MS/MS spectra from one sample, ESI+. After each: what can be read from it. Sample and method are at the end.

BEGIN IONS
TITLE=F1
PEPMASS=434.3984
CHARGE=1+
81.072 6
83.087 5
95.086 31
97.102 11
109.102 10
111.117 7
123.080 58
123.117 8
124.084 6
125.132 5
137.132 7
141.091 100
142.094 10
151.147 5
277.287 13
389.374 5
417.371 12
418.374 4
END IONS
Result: Likely formula C28H48O2 ([M+NH4]+, ion C28H52NO2+). Confidence 0.83. Elutes at 17.6 min.
Fragment ions: 83.087 = C6H11+; 95.086 = C7H11+; 97.102 = C7H13+; 109.102 = C8H13+; 111.117 = C8H15+; 123.080 = C8H11O+; 123.117 = C9H15+; 125.132 = C9H17+; 137.132 = C10H17+; 141.091 = C8H13O2+; 151.147 = C11H19+; 277.287 = C20H37+; 389.374 = C27H49O+; 417.371 = C28H49O2+

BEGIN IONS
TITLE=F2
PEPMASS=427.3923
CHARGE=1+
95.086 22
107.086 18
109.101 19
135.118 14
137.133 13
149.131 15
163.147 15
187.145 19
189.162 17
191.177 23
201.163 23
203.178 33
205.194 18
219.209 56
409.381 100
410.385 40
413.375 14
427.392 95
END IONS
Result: Likely formula C30H50O ([M+H]+, ion C30H51O+). Confidence 0.92. Elutes at 17.6 min.
Fragment ions: 95.086 = C7H11+; 107.086 = C8H11+; 109.101 = C8H13+; 135.118 = C10H15+; 137.133 = C10H17+; 149.131 = C11H17+; 163.147 = C12H19+; 189.162 = C14H21+; 191.177 = C14H23+; 201.163 = C15H21+; 203.178 = C15H23+; 205.194 = C15H25+; 219.209 = C16H27+; 409.381 = C30H49+; 413.375 = C29H49O+; 427.392 = C30H51O+ precursor

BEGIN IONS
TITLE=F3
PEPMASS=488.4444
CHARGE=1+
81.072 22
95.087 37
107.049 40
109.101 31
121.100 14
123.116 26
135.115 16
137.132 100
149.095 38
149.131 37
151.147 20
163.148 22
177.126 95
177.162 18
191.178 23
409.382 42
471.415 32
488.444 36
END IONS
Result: Level 4: C32H58NO2+. Elutes at 17.7 min.
Fragment ions: 95.087 = C7H11+; 107.049 = C7H7O+; 109.101 = C8H13+; 121.100 = C9H13+; 123.116 = C9H15+; 135.115 = C10H15+; 137.132 = C10H17+; 149.095 = C10H13O+; 149.131 = C11H17+; 151.147 = C11H19+; 163.148 = C12H19+; 177.126 = C12H17O+; 177.162 = C13H21+; 191.178 = C14H23+; 409.382 = C30H49+; 471.415 = C32H55O2+; 488.444 = C32H58NO2+ precursor

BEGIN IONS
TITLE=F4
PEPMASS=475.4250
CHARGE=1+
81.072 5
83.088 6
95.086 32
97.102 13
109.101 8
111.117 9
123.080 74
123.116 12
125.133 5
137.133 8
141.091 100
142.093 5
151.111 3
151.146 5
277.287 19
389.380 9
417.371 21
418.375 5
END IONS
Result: The ion is C30H55N2O2+. This ion alone may not settle the call. Confidence 0.96. Elutes at 17.6 min.
Fragment ions: 95.086 = C7H11+; 97.102 = C7H13+; 109.101 = C8H13+; 111.117 = C8H15+; 123.080 = C8H11O+; 123.116 = C9H15+; 125.133 = C9H17+; 137.133 = C10H17+; 141.091 = C8H13O2+; 151.146 = C11H19+; 277.287 = C20H37+; 389.380 = C27H49O+; 417.371 = C28H49O2+

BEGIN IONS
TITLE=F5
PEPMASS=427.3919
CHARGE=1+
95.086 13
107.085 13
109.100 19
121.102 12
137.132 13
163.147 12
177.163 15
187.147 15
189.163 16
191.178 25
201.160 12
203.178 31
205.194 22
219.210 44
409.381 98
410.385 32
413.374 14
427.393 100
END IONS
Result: The ion is C30H51O+. Likely class: Prenol lipids. Confidence 0.99. Elutes at 17.6 min.
Fragment ions: 95.086 = C7H11+; 107.085 = C8H11+; 109.100 = C8H13+; 121.102 = C9H13+; 137.132 = C10H17+; 163.147 = C12H19+; 177.163 = C13H21+; 187.147 = C14H19+; 189.163 = C14H21+; 191.178 = C14H23+; 203.178 = C15H23+; 205.194 = C15H25+; 219.210 = C16H27+; 409.381 = C30H49+; 413.374 = C29H49O+; 427.393 = C30H51O+ precursor

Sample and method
Species: Euphorbia milii
Instrument: Maxis II q-TOF
Preparation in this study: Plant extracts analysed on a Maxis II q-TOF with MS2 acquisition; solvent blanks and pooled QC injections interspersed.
Sample metadata: material: stem
Data set: Various plant parts
MassIVE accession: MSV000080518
